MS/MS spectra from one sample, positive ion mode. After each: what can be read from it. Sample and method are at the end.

{"id": 1, "selected_ion_mz": 438.3551, "precursor_charge": "1+", "masses": [438.356, 89.060, 133.086, 154.084, 239.150, 95.086, 57.070, 90.977, 81.070, 109.101, 67.055, 117.091, 131.086, 121.101, 370.047, 313.956, 85.102, 142.167, 149.133, 211.867, 145.102, 248.988], "heights": [100, 34, 25, 19, 18, 13, 12, 11, 11, 9, 7, 7, 6, 6, 6, 6, 6, 6, 5, 5, 5, 5], "annotation": ["C24H49NNaO4+ precursor", "", "", "C6H13NNaO2+", "", "C7H11+", "C4H9+", "", "C6H9+", "C8H13+", "C5H7+", "C6H13O2+", "C10H11+", "C9H13+", "", "", "C6H13+", "", "C11H17+", "", "C11H13+", ""]}
C24H49NNaO4+; most likely C24H49NO4 as [M+Na]+. No structure assigned. This ion alone may not settle the call. RT 6.2 min.

{"id": 2, "selected_ion_mz": 502.3165, "precursor_charge": "1+", "masses": [133.102, 149.096, 171.102, 189.113, 134.105, 153.091, 111.081, 85.065, 91.054, 127.076, 57.070, 109.065, 81.070, 69.070, 69.034, 147.081, 85.029, 125.096, 79.054, 150.100, 93.070, 95.086], "heights": [100, 29, 17, 12, 11, 10, 9, 7, 6, 6, 4, 4, 4, 4, 3, 3, 3, 3, 3, 2, 2, 2], "annotation": ["C10H13+", "C10H13O+", "C9H15O3+", "C9H17O4+", "", "C9H13O2+", "", "C5H9O+", "C7H7+", "", "", "C7H9O+", "", "", "", "C10H11O+", "", "", "C6H7+", "", "", ""]}
[M+NH4]+ of C29H40O6; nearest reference O1C(c2ccc(CCC)cc2)OC(C(O)CO)C2OC(c3ccc(CCC)cc3)OC(CCC)C12, or a close isomer. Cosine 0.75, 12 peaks. RT 6.2 min.

{"id": 3, "selected_ion_mz": 432.3326, "precursor_charge": "1+", "masses": [227.201, 257.175, 69.070, 397.295, 141.128, 90.977, 189.112, 125.096, 71.086, 228.204, 81.070, 97.101, 57.070, 119.086, 67.055, 158.964, 135.081, 258.178, 171.102, 226.952, 398.300, 91.888], "heights": [100, 75, 39, 26, 21, 21, 16, 16, 13, 13, 12, 11, 10, 9, 8, 7, 7, 7, 6, 6, 5, 5], "annotation": ["C14H27O2+", "C14H25O4+", "C5H9+", "C23H41O5+ (H2O + NH3 lost)", "C9H17O+", "", "C9H17O4+", "C8H13O+", "C5H11+", "", "C6H9+", "C7H13+", "C4H9+", "C9H11+", "C5H7+", "", "C9H11O+", "", "C9H15O3+", "", "", ""]}
C23H46NO6+; most likely C23H42O6 as [M+NH4]+. No structure assigned. RT 6.4 min.
Ranked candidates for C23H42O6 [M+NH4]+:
  0.17 CCCCCCCCC(=O)OCC(C)(C)COC(=O)CCCCCCCC(=O)O (in silico)
  0.83 something else

{"id": 4, "selected_ion_mz": 437.2878, "precursor_charge": "1+", "masses": [437.288, 89.060, 133.086, 239.149, 81.070, 90.977, 155.011, 95.085, 300.114, 123.117, 275.165, 71.086, 121.102, 57.071], "heights": [100, 37, 28, 25, 9, 8, 8, 7, 6, 6, 6, 6, 6, 5], "annotation": ["C23H42NaO6+ precursor", "", "", "C10H23O6+", "C6H9+", "", "", "C7H11+", "", "C9H15+", "", "C5H11+", "C9H13+", "C4H9+"]}
C23H42NaO6+; most likely C23H42O6 as [M+Na]+. No structure assigned. This ion alone may not settle the call. RT 6.4 min.

{"id": 5, "selected_ion_mz": 372.3121, "precursor_charge": "1+", "masses": [116.071, 106.086, 88.076, 134.082, 311.295, 70.065, 117.074, 72.045], "heights": [100, 45, 22, 17, 6, 6, 5, 2], "annotation": ["C5H10NO2+", "", "C4H10NO+", "C5H12NO3+", "", "C4H8N+", "", ""]}
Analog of aminoadipic acid-C16:0 (CCCCCCCCCCCCCCCC(=O)NC(CCCC(=O)O)C(=O)O); mass difference -27.9949, -CO. Ion C21H42NO4+, neutral C21H41NO4. Treat the relationship as a lead only. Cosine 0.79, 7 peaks. RT 6.5 min.

{"id": 6, "selected_ion_mz": 467.3734, "precursor_charge": "1+", "masses": [81.070, 95.086, 67.055, 69.070, 169.026, 109.101, 123.117, 83.086, 93.070, 413.342, 135.117, 431.352, 107.086, 133.101, 119.086, 97.101, 113.000, 291.232, 121.102, 149.133, 55.055, 57.070], "heights": [100, 82, 68, 55, 51, 47, 46, 43, 42, 41, 39, 38, 36, 36, 35, 35, 33, 32, 30, 28, 26, 25], "annotation": ["C6H9+", "C7H11+", "C5H7+", "C5H9+", "", "C8H13+", "C9H15+", "C6H11+", "C7H9+", "C28H45O2+ (3 H2O lost)", "C10H15+", "C28H47O3+ (2 H2O lost)", "C8H11+", "C10H13+", "C9H11+", "C7H13+", "", "C19H31O2+", "C9H13+", "C11H17+", "C4H7+", "C4H9+"]}
The ion is C28H51O5+. RT 6.6 min.

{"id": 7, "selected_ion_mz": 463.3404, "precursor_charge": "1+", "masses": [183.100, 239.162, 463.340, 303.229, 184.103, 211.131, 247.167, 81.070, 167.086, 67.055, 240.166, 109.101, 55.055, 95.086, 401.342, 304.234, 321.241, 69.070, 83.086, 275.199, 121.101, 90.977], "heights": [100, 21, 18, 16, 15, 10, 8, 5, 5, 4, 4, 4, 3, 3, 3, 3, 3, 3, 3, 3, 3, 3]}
No annotation. RT 6.6 min.

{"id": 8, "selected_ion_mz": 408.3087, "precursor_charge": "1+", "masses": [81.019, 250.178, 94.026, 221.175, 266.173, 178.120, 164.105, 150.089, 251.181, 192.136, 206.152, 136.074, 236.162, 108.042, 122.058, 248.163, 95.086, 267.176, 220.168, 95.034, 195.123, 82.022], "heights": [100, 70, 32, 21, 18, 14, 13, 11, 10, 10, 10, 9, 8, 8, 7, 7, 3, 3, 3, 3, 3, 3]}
Unknown. RT 6.9 min.

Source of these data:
Species: Homo sapiens
Instrument: Q Exactive
Study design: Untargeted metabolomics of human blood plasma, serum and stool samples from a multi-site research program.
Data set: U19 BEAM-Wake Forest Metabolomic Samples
